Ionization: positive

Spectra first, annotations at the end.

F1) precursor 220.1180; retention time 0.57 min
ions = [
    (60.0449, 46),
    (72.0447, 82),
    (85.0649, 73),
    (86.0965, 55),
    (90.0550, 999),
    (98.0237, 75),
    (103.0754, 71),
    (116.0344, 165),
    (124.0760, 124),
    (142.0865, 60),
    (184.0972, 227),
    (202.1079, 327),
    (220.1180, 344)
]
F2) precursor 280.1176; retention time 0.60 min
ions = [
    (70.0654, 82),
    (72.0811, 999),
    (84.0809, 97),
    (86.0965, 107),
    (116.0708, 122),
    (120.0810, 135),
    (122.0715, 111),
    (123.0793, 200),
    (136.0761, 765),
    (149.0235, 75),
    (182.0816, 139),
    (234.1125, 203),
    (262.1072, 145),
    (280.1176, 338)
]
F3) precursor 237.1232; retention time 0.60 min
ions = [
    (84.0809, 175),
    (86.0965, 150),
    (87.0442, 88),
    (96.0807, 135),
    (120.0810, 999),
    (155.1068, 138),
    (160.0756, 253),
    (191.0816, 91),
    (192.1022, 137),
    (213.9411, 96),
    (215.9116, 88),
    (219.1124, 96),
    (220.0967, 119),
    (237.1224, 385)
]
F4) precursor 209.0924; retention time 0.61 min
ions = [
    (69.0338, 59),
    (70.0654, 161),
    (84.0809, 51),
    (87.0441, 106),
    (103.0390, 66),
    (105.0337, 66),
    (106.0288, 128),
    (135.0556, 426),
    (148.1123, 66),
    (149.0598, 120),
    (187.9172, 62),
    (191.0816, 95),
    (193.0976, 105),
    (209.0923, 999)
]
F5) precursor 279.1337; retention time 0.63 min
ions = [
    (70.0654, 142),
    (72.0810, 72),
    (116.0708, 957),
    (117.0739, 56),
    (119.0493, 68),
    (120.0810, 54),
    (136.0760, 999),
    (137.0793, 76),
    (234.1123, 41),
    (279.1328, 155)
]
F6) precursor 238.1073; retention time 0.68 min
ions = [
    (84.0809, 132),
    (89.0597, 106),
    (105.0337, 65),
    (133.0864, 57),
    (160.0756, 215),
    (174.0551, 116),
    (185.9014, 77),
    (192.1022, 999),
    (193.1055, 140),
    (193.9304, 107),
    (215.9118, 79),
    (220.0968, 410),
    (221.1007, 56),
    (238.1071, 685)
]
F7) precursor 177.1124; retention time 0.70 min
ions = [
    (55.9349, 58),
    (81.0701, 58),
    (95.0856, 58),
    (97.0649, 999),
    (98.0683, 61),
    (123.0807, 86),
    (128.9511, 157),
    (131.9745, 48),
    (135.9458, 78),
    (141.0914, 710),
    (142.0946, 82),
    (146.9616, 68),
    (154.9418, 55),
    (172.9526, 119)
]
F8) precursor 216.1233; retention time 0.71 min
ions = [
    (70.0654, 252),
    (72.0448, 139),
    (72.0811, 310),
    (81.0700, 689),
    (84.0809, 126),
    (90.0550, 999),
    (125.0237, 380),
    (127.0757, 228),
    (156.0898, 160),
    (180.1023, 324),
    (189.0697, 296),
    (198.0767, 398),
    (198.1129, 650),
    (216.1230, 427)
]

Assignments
F1 (220.1180): [M+H]+ of pantothenic acid (C9H17NO5); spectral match. C(=O)(O)CCNC(=O)C(O)C(C)(C)CO. Belongs to Organic oxygen compounds / Organooxygen compounds.
F2 (280.1176): Fragment formulas: 136.0761 C8H10NO+, 72.0811 C4H10N+. Ion formula C14H18NO5+; adduct and structure open. Class: Carboxylic acids and derivatives. Confidence 0.99.
F3 (237.1232): Main product ions: 160.0756 C10H10NO+, 120.0810 C8H10N+, 84.0809 C5H10N+. Ion formula C12H17N2O3+; adduct and structure open. Confidence 0.99.
F4 (209.0924): Likely formula C10H12N2O3 ([M+H]+, ion C10H13N2O3+).
Ranked candidates for C10H12N2O3 [M+H]+: 2-methyl-3-(pyridine-3-carbonylamino)propanoic acid, CC(CNC(=O)c1cccnc1)C(=O)O 45% | something else 55%
F5 (279.1337): Assigned ions: 136.0760 C8H10NO+, 116.0708 C5H10NO2+, 72.0810 C4H10N+, 70.0654 C4H8N+. tyrosyl-proline, C14H18N2O4, [M+H]+, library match (level 2). SMILES NC(Cc1ccc(O)cc1)C(=O)N1CCCC1C(=O)O. (Carboxylic acids and derivatives)
F6 (238.1073): Main product ions: 220.0968 C12H14NO3+, 192.1022 C11H14NO2+, 174.0551 C10H8NO2+, 160.0756 C10H10NO+, 89.0597 C4H9O2+, 84.0809 C5H10N+. Likely formula C12H15NO4 ([M+H]+, ion C12H16NO4+). Class: Carboxylic acids and derivatives. Confidence 0.92.
F7 (177.1124): Peaks explained: 141.0914 C8H13O2+, 123.0807 C8H11O+, 97.0649 C6H9O+, 95.0856 C7H11+. Likely formula C8H16O4 ([M+H]+, ion C8H17O4+). Confidence 0.94.
Ranked candidates for C8H16O4 [M+H]+: CC(O)C1(O)CCC(O)OC1C (in silico) 18% | 2,3-Dihydropyrenophorolic acid, CC(O)CCC(O)CCC(=O)O 4% | something else 78%
F8 (216.1233): Likely formula C10H17NO4 ([M+H]+, ion C10H18NO4+).
